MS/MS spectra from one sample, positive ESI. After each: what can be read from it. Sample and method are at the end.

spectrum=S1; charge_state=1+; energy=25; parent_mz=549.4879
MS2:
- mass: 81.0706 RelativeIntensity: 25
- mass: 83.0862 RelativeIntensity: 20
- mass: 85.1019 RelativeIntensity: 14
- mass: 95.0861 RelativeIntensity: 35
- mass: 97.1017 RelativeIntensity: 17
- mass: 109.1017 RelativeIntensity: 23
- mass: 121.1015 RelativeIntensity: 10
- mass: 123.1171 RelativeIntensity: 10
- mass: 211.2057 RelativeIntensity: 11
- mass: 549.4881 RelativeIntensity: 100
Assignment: Ion formula C35H65O4+; adduct and structure open. Class: Glycerolipids. Observed at 16.3 min.
Peaks: m/z 81.0706 C6H9+ | m/z 83.0862 C6H11+ | m/z 85.1019 C6H13+ | m/z 95.0861 C7H11+ | m/z 97.1017 C7H13+ | m/z 109.1017 C8H13+ | m/z 121.1015 C9H13+ | m/z 123.1171 C9H15+ | m/z 211.2057 C14H27O+ | m/z 549.4881 precursor

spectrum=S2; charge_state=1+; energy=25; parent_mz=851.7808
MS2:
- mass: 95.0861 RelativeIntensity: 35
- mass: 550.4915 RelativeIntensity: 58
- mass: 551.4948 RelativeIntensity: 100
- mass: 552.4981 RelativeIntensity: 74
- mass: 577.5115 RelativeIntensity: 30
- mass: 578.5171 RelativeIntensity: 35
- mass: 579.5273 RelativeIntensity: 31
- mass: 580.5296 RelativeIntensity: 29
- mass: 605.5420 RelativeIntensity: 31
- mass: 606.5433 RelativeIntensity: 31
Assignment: Ion formula C52H103N2O6+; adduct and structure open. Another ion of the same compound would help confirm this. Observed at 16.3 min.
Peaks: m/z 95.0861 C7H11+ | m/z 578.5171 C36H68NO4+ | m/z 605.5420 C38H71NO4+•

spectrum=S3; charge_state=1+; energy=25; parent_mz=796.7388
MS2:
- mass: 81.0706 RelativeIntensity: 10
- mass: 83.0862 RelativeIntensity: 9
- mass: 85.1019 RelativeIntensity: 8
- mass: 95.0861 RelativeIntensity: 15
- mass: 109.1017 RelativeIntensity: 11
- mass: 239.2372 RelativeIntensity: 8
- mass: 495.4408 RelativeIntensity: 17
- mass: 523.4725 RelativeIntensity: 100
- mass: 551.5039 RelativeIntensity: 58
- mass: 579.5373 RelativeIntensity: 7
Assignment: Lipid: TG 46:0 (C49H94O6, [M+NH4]+). Only the total of carbons and double bonds is known. Observed at 16.3 min.
Peaks: m/z 81.0706 C6H9+ | m/z 83.0862 C6H11+ | m/z 85.1019 C6H13+ | m/z 95.0861 C7H11+ | m/z 109.1017 C8H13+ | m/z 239.2372 C16H31O+ | m/z 579.5373 C37H71O4+

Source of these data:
Instrument: Thermo Q Exactive Orbitrap
Run type: pooled QC
Method: positive ion mode
Run details: material: Renal cancer cells (RCC4); chromatography: Reversed phase; ACQUITY UPLC CSH C18 (150 x 2.1mm,1.7um); sample source: Renal cancer cells (RCC4) Factor Value[Ion
Dataset: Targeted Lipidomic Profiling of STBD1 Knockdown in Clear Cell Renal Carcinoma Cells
